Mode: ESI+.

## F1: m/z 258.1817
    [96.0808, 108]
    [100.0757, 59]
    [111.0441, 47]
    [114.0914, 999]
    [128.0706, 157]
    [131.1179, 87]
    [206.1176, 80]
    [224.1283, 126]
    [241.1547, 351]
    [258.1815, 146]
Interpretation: Ion formula C12H24N3O3+; adduct and structure open. (p = 1.00). It comes off at 41 s.
Peaks: 96.0808 = C6H10N+; 100.0757 = C5H10NO+; 111.0441 = C6H7O2+; 114.0914 = C6H12NO+; 128.0706 = C6H10NO2+; 131.1179 = C6H15N2O+; 241.1547 = C12H21N2O3+ (NH3 lost); 258.1815 = C12H24N3O3+ precursor

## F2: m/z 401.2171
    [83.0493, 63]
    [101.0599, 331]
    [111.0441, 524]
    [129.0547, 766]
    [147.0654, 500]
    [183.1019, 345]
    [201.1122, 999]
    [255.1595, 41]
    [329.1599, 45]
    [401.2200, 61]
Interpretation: Ion formula C20H33O8+; adduct and structure open. Likely class: Carboxylic acids and derivatives. (p = 1.00). It comes off at 16 s.
Peaks: 83.0493 = C5H7O+; 101.0599 = C5H9O2+; 111.0441 = C6H7O2+; 129.0547 = C6H9O3+; 147.0654 = C6H11O4+; 183.1019 = C10H15O3+; 201.1122 = C10H17O4+; 255.1595 = C14H23O4+; 329.1599 = C16H25O7+ (C4H8O lost); 401.2200 = C20H33O8+ precursor

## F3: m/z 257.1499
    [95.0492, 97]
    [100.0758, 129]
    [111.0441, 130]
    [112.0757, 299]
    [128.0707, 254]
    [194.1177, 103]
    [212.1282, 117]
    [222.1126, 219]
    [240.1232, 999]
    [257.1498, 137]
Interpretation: Ion formula C12H21N2O4+; adduct and structure open. (p = 0.99). It comes off at 41 s.
Peaks: 95.0492 = C6H7O+; 100.0758 = C5H10NO+; 111.0441 = C6H7O2+; 112.0757 = C6H10NO+; 128.0707 = C6H10NO2+; 194.1177 = C11H16NO2+ (CH5NO2 lost); 212.1282 = C11H18NO3+ (CH3NO lost); 222.1126 = C12H16NO3+ (H2O + NH3 lost); 240.1232 = C12H18NO4+ (NH3 lost); 257.1498 = C12H21N2O4+ precursor

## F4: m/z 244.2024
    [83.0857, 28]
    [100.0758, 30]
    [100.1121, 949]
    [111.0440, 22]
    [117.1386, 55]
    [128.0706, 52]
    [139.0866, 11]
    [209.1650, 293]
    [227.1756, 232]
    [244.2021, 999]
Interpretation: Ion formula C12H26N3O2+; adduct and structure open. (p = 1.00). It comes off at 41 s.
Peaks: 100.1121 = C6H14N+; 117.1386 = C6H17N2+; 128.0706 = C6H10NO2+; 209.1650 = C12H21N2O+ (H2O + NH3 lost); 227.1756 = C12H23N2O2+ (NH3 lost); 244.2021 = C12H26N3O2+ precursor

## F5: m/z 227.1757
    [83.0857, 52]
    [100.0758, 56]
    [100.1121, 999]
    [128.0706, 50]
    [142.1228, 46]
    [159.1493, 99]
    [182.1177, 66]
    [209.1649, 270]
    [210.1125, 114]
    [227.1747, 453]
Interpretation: Ion formula C12H23N2O2+; adduct and structure open. (p = 0.99). It comes off at 42 s.
Peaks: 83.0857 = C6H11+; 100.0758 = C5H10NO+; 100.1121 = C6H14N+; 128.0706 = C6H10NO2+ (C6H13N lost); 142.1228 = C8H16NO+ (C4H7NO lost); 159.1493 = C8H19N2O+ (C4H4O lost); 182.1177 = C10H16NO2+ (C2H7N lost); 209.1649 = C12H21N2O+ (H2O lost); 227.1747 = C12H23N2O2+ precursor

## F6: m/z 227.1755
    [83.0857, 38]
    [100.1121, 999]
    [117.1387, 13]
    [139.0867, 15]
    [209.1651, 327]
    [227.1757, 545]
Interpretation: Ion formula C12H23N2O2+; adduct and structure open. (p = 1.00). It comes off at 14 s.
Peaks: 100.1121 = C6H14N+; 209.1651 = C12H21N2O+ (H2O lost); 227.1757 = C12H23N2O2+ precursor

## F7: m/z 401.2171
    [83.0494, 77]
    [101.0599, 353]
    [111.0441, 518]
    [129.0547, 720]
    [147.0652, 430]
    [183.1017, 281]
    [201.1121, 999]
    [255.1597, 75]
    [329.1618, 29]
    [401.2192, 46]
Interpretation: Ion formula C20H33O8+; adduct and structure open. (p = 1.00). It comes off at 27 s.
Peaks: 83.0494 = C5H7O+; 101.0599 = C5H9O2+; 111.0441 = C6H7O2+; 129.0547 = C6H9O3+; 147.0652 = C6H11O4+; 183.1017 = C10H15O3+; 201.1121 = C10H17O4+; 255.1597 = C14H23O4+; 401.2192 = C20H33O8+ precursor

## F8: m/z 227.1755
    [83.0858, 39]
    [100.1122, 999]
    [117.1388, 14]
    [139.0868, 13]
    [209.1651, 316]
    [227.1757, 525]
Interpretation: Ion formula C12H23N2O2+; adduct and structure open. (p = 1.00). It comes off at 3 s.
Peaks: 100.1122 = C6H14N+; 209.1651 = C12H21N2O+ (H2O lost); 227.1757 = C12H23N2O2+ precursor

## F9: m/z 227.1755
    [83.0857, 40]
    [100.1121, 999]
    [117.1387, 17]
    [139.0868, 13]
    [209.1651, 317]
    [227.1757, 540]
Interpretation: Ion formula C12H23N2O2+; adduct and structure open. (p = 1.00). It comes off at 19 s.
Peaks: 83.0857 = C6H11+; 100.1121 = C6H14N+; 209.1651 = C12H21N2O+ (H2O lost); 227.1757 = C12H23N2O2+ precursor

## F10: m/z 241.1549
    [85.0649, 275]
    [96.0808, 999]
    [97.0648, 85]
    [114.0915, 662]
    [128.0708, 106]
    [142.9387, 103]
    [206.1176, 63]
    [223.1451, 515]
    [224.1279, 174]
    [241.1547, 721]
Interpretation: Ion formula C12H21N2O3+; adduct and structure open. (p = 1.00). It comes off at 47 s.
Peaks: 85.0649 = C5H9O+; 96.0808 = C6H10N+; 97.0648 = C6H9O+; 114.0915 = C6H12NO+; 128.0708 = C6H10NO2+; 206.1176 = C12H16NO2+ (H2O + NH3 lost); 223.1451 = C12H19N2O2+ (H2O lost); 224.1279 = C12H18NO3+ (NH3 lost); 241.1547 = C12H21N2O3+ precursor

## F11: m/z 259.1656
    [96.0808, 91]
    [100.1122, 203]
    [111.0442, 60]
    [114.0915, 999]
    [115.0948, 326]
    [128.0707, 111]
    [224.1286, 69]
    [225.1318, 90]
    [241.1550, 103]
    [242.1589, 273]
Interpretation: C12H23N2O4+; most likely C12H22N2O4 as [M+H]+. No structure assigned. (p = 1.00). It comes off at 46 s.
Peaks: 96.0808 = C6H10N+; 100.1122 = C6H14N+; 111.0442 = C6H7O2+; 114.0915 = C6H12NO+; 128.0707 = C6H10NO2+; 224.1286 = C12H18NO3+ (H2O + NH3 lost); 241.1550 = C12H21N2O3+ (H2O lost)

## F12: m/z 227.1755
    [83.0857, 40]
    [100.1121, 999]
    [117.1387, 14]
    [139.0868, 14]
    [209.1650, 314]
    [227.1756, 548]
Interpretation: Ion formula C12H23N2O2+; adduct and structure open. (p = 1.00). It comes off at 24 s.
Peaks: 100.1121 = C6H14N+; 209.1650 = C12H21N2O+ (H2O lost); 227.1756 = C12H23N2O2+ precursor

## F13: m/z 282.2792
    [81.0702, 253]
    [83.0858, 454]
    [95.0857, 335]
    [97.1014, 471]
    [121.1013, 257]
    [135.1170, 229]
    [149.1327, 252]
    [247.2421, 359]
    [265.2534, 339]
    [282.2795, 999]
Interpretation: [M+H]+ of C18H35NO. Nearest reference: FA 18:1 amide; the fit is partial. The chain is known only by its carbons and double bonds. It comes off at 21 s.
Peaks: 81.0702 = C6H9+; 83.0858 = C6H11+; 95.0857 = C7H11+; 97.1014 = C7H13+; 121.1013 = C9H13+; 135.1170 = C10H15+; 149.1327 = C11H17+; 247.2421 = C18H31+ (H2O + NH3 lost); 265.2534 = C18H33O+ (NH3 lost); 282.2795 = C18H36NO+ precursor

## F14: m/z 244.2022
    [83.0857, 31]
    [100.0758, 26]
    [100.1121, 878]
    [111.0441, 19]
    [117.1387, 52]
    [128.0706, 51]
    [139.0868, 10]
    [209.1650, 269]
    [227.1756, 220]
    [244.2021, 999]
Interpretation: Ion formula C12H26N3O2+; adduct and structure open. (p = 1.00). It comes off at 48 s.
Peaks: 100.1121 = C6H14N+; 117.1387 = C6H17N2+; 128.0706 = C6H10NO2+; 209.1650 = C12H21N2O+ (H2O + NH3 lost); 227.1756 = C12H23N2O2+ (NH3 lost); 244.2021 = C12H26N3O2+ precursor

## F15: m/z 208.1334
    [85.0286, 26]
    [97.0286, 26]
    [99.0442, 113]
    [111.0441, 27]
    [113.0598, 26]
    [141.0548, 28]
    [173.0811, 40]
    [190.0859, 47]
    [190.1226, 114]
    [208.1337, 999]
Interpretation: Ion formula C12H18NO2+; adduct and structure open. (p = 1.00). It comes off at 48 s.
Peaks: 85.0286 = C4H5O2+; 97.0286 = C5H5O2+; 99.0442 = C5H7O2+; 111.0441 = C6H7O2+ (C6H11N lost); 113.0598 = C6H9O2+ (C6H9N lost); 190.1226 = C12H16NO+ (H2O lost); 208.1337 = C12H18NO2+ precursor

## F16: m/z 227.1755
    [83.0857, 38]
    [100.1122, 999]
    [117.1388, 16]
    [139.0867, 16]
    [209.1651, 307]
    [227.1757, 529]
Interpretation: Ion formula C12H23N2O2+; adduct and structure open. (p = 1.00). It comes off at 8 s.
Peaks: 100.1122 = C6H14N+; 209.1651 = C12H21N2O+ (H2O lost); 227.1757 = C12H23N2O2+ precursor

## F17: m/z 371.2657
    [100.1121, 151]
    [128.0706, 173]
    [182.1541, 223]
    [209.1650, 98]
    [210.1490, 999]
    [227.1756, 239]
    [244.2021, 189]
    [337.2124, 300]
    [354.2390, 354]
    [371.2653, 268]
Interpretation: Ion formula C18H35N4O4+; adduct and structure open. (p = 1.00). It comes off at 48 s.
Peaks: 100.1121 = C6H14N+; 128.0706 = C6H10NO2+; 182.1541 = C11H20NO+; 209.1650 = C12H21N2O+; 210.1490 = C12H20NO2+; 227.1756 = C12H23N2O2+; 244.2021 = C12H26N3O2+; 354.2390 = C18H32N3O4+ (NH3 lost); 371.2653 = C18H35N4O4+ precursor

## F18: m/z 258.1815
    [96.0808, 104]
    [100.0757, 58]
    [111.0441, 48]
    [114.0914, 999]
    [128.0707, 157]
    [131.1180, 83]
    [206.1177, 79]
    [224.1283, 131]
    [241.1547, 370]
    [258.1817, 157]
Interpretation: Ion formula C12H24N3O3+; adduct and structure open. (p = 1.00). It comes off at 47 s.
Peaks: 96.0808 = C6H10N+; 100.0757 = C5H10NO+; 111.0441 = C6H7O2+; 114.0914 = C6H12NO+; 128.0707 = C6H10NO2+; 131.1180 = C6H15N2O+; 241.1547 = C12H21N2O3+ (NH3 lost); 258.1817 = C12H24N3O3+ precursor

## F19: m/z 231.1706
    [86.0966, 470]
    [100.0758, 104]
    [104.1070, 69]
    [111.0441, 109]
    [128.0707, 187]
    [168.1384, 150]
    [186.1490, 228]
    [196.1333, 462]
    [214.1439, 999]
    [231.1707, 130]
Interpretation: C11H23N2O3+; most likely C11H22N2O3 as [M+H]+. No structure assigned. (p = 0.73). It comes off at 43 s.
Candidates for C11H22N2O3 [M+H]+, with the chance of each: NC(=O)CCCCC(=O)NCCCCCO (in silico), p=0.14; something else, p=0.86
Peaks: 86.0966 = C5H12N+; 100.0758 = C5H10NO+; 104.1070 = C5H14NO+; 111.0441 = C6H7O2+; 128.0707 = C6H10NO2+; 168.1384 = C10H18NO+ (CH5NO2 lost); 186.1490 = C10H20NO2+ (CH3NO lost); 196.1333 = C11H18NO2+ (H2O + NH3 lost); 214.1439 = C11H20NO3+ (NH3 lost); 231.1707 = C11H23N2O3+ precursor

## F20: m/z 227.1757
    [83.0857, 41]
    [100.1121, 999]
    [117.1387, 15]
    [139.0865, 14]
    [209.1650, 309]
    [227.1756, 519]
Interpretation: Ion formula C12H23N2O2+; adduct and structure open. (p = 1.00). It comes off at 30 s.
Peaks: 83.0857 = C6H11+; 100.1121 = C6H14N+; 209.1650 = C12H21N2O+ (H2O lost); 227.1756 = C12H23N2O2+ precursor

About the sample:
Source given for the study: environmental samples
Mass spectrometer: Q Exactive
Study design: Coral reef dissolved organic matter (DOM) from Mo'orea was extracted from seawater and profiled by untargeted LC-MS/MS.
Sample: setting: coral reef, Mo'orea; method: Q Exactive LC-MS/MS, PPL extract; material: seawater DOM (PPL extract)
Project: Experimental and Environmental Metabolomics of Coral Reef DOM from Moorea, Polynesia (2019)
